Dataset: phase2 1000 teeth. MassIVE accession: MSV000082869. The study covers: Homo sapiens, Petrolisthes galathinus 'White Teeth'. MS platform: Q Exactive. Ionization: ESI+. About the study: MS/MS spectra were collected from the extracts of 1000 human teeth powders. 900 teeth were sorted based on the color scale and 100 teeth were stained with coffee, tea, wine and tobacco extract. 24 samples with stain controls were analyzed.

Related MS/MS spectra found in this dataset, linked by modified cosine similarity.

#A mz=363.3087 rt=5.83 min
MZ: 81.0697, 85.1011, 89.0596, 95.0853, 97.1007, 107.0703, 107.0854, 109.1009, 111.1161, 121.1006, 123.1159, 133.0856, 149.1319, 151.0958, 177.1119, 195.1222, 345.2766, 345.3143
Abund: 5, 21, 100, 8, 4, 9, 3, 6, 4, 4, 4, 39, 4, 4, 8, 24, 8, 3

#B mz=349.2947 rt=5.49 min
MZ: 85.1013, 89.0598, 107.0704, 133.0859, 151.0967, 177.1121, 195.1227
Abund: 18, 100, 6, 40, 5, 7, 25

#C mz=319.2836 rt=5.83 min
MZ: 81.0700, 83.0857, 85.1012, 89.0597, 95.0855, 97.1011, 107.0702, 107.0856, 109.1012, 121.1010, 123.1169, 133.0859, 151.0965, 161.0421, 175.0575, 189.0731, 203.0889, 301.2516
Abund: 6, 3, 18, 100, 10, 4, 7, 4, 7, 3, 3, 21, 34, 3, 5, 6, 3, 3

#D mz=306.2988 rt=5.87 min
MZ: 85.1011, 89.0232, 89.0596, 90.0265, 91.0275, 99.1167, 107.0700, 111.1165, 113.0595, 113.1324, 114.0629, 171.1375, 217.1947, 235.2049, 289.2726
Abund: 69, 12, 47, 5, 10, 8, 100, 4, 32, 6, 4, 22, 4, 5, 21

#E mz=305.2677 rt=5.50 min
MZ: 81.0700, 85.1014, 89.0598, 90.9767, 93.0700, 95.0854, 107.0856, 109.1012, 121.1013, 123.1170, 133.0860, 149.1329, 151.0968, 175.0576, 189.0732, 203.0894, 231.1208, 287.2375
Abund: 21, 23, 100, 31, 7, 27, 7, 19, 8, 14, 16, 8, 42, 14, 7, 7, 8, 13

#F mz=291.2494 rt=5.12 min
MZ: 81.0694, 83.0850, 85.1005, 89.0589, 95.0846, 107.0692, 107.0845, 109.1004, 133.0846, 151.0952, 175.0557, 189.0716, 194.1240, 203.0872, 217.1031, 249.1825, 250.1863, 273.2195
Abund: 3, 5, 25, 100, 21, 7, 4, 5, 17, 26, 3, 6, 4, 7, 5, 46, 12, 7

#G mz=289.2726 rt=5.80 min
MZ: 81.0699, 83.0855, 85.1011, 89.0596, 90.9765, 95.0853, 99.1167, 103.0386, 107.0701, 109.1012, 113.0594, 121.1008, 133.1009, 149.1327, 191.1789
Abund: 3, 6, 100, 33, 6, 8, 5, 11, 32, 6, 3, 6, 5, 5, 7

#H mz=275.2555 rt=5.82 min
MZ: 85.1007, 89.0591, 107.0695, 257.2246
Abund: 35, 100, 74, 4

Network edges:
C to A: +44.0251, +C2H4O
E to C: +14.0159, +CH2
H to C: +44.0281, +C2H4O
B to A: +14.0140, +CH2
F to A: +72.0593, +C4H8O
H to D: +31.0433, +CH5N
H to G: +14.0171, +CH2

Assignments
C: Fragments: 151.0965 C6H15O4+, 107.0702 C4H11O3+, 97.1011 C7H13+, 85.1012 C6H13+. C18H38O4, [M+H]+: Triethylene Glycol Monododecyl Ether or an isomer (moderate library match). CCCCCCCCCCCCOCCOCCOCCO Chain isomers are possible.
A: Composition C20H43O5+; not identified further.
E: Likely formula C17H36O4 ([M+H]+, ion C17H37O4+).
H: Composition C16H35O3+; not identified further.
B: Peaks explained: 195.1227 C8H19O5+, 107.0704 C4H11O3+, 85.1013 C6H13+. Composition C19H41O5+; not identified further. Class: Organooxygen compounds. (p = 1.00)
F: Fragments: 151.0952 C6H15O4+, 109.1004 C8H13+, 107.0692 C4H11O3+, 95.0846 C7H11+, 85.1005 C6H13+, 83.0850 C6H11+. Likely formula C16H34O4 ([M+H]+, ion C16H35O4+). (p = 0.91)
D: Main product ions: 289.2726 C17H37O3+, 107.0700 C4H11O3+, 99.1167 C7H15+, 85.1011 C6H13+. Likely formula C17H36O3 ([M+NH4]+, ion C17H40NO3+). (p = 0.95)
G: Likely formula C17H36O3 ([M+H]+, ion C17H37O3+).
